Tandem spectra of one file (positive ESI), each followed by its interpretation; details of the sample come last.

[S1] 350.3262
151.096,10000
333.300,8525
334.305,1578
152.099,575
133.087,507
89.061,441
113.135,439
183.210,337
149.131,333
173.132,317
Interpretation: Ion C19H44NO4+, likely [M+NH4]+ of C19H40O4; structure open. tR 431 s.
Annotated peaks: 333.300: C19H41O4+; 151.096: C6H15O4+
Possible structures for C19H40O4 [M+NH4]+ (probability): 2-[2-(2-tridecoxyethoxy)ethoxy]ethanol, CCCCCCCCCCCCCOCCOCCOCCO: 0.50; 2-[2-[2-(11-methyldodecoxy)ethoxy]ethoxy]ethanol, CC(C)CCCCCCCCCCOCCOCCOCCO: 0.08; other: 0.42

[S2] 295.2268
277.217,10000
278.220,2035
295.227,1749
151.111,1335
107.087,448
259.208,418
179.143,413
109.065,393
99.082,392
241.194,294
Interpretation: Ion C18H31O3+, likely [M+H]+ of C18H30O3; structure open. tR 383 s.
Annotated peaks: 295.227: C18H31O3+ (precursor); 277.217: C18H29O2+; 179.143: C12H19O+; 151.111: C10H15O+

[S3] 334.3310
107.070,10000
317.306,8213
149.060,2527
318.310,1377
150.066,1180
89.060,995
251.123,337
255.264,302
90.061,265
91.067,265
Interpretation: Ion C19H44NO3+, likely [M+NH4]+ of C19H40O3; structure open. tR 482 s.
Annotated peaks: 317.306: C19H41O3+; 107.070: C4H11O3+
Possible structures for C19H40O3 [M+NH4]+ (probability): 2-(2-pentadecoxyethoxy)ethanol, CCCCCCCCCCCCCCCOCCOCCO: 0.30; CC(C)CCCCCCCCCCCCOCCOCCO (in silico): 0.03; other: 0.67

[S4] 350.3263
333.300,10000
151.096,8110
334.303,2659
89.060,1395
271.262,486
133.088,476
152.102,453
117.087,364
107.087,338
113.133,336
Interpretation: Ion C19H44NO4+, likely [M+NH4]+ of C19H40O4; structure open. Class: Organooxygen compounds. tR 430 s.
Annotated peaks: 333.300: C19H41O4+; 271.262: C17H35O2+; 151.096: C6H15O4+
Possible structures for C19H40O4 [M+NH4]+ (probability): 2-[2-(2-tridecoxyethoxy)ethoxy]ethanol, CCCCCCCCCCCCCOCCOCCOCCO: 0.50; other: 0.50

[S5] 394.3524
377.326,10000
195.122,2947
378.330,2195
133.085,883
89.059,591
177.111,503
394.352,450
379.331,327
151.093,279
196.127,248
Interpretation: Ion C21H48NO5+, likely [M+NH4]+ of C21H44O5; structure open. Class: Organooxygen compounds. tR 423 s.
Annotated peaks: 394.352: C21H48NO5+ (precursor); 377.326: C21H45O5+; 195.122: C8H19O5+
Possible structures for C21H44O5 [M+NH4]+ (probability): 2-[2-[2-(2-tridecoxyethoxy)ethoxy]ethoxy]ethanol, CCCCCCCCCCCCCOCCOCCOCCOCCO: 0.26; 2-[2-[2-[2-(11-methyldodecoxy)ethoxy]ethoxy]ethoxy]ethanol, CC(C)CCCCCCCCCCOCCOCCOCCOCCO: 0.03; other: 0.71

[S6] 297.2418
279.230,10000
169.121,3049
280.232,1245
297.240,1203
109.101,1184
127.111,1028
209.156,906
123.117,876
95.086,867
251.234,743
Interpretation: The ion is C18H33O3+. tR 396 s.
Annotated peaks: 297.240: C18H33O3+ (precursor); 279.230: C18H31O2+; 169.121: C10H17O2+; 127.111: C8H15O+; 123.117: C9H15+; 109.101: C8H13+; 95.086: C7H11+

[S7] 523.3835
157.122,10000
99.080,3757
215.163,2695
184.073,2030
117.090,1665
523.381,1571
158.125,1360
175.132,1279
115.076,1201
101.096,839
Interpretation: Ion C27H55O9+, likely [M+H]+ of C27H54O9; structure open. Class: Organooxygen compounds. tR 350 s.
Annotated peaks: 523.381: C27H55O9+ (precursor); 215.163: C12H23O3+; 184.073: C9H12O4+•; 175.132: C9H19O3+; 157.122: C9H17O2+; 117.090: C6H13O2+; 115.076: C6H11O2+; 101.096: C6H13O+; 99.080: C6H11O+
Possible structures for C27H54O9 [M+H]+ (probability): C=CCOCC(C)OCC(C)OCC(C)OCC(C)OCC(C)OCC(C)OCC(C)OCC(C)O (in silico): 0.14; C=CCOC(C)COC(C)COC(C)COC(C)COC(C)COC(C)COC(C)COC(C)CO (in silico): 0.04; other: 0.82

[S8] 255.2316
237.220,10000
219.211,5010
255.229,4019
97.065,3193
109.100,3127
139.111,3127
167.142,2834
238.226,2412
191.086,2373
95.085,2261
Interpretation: [M+H]+ of FA 16:1, C16H30O2. tR 359 s.
Annotated peaks: 255.229: C16H31O2+ (precursor); 237.220: C16H29O+; 219.211: C16H27+; 167.142: C11H19O+; 139.111: C9H15O+; 109.100: C8H13+; 97.065: C6H9O+; 95.085: C7H11+

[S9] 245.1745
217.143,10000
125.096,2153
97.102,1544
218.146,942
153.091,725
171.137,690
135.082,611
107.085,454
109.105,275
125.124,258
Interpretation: Tentative: Diethyl azelate (C13H24O4, [M+H]+), CCOC(=O)CCCCCCCC(=O)OCC, or a close isomer. tR 352 s.
Annotated peaks: 217.143: C11H21O4+; 171.137: C10H19O2+; 125.096: C8H13O+; 107.085: C8H11+; 97.102: C7H13+

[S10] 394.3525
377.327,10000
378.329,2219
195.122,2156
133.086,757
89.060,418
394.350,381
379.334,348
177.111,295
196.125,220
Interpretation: Ion C21H48NO5+, likely [M+NH4]+ of C21H44O5; structure open. Class: Organooxygen compounds. tR 437 s.
Annotated peaks: 394.350: C21H48NO5+ (precursor); 377.327: C21H45O5+; 195.122: C8H19O5+
Possible structures for C21H44O5 [M+NH4]+ (probability): 2-[2-[2-(2-tridecoxyethoxy)ethoxy]ethoxy]ethanol, CCCCCCCCCCCCCOCCOCCOCCOCCO: 0.25; 2-[2-[2-[2-(11-methyldodecoxy)ethoxy]ethoxy]ethoxy]ethanol, CC(C)CCCCCCCCCCOCCOCCOCCOCCO: 0.03; other: 0.72

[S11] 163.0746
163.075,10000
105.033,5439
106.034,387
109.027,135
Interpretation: The ion is C10H11O2+. May be an in-source fragment. tR 369 s.
Annotated peaks: 163.075: C10H11O2+ (precursor); 105.033: C7H5O+

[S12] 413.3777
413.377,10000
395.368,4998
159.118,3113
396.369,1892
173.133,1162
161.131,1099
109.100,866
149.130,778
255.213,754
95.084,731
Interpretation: The ion is C29H49O+. Class: Steroids and steroid derivatives. tR 528 s.
Annotated peaks: 413.377: C29H49O+ (precursor); 395.368: C29H47+; 173.133: C13H17+; 161.131: C12H17+; 159.118: C12H15+; 109.100: C8H13+

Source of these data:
Organism listed for the study: Homo sapiens
Mass spectrometer: maXis
Preparation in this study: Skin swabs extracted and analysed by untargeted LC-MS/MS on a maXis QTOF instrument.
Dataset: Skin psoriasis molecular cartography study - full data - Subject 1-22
Tags: Skin, Psoriasis
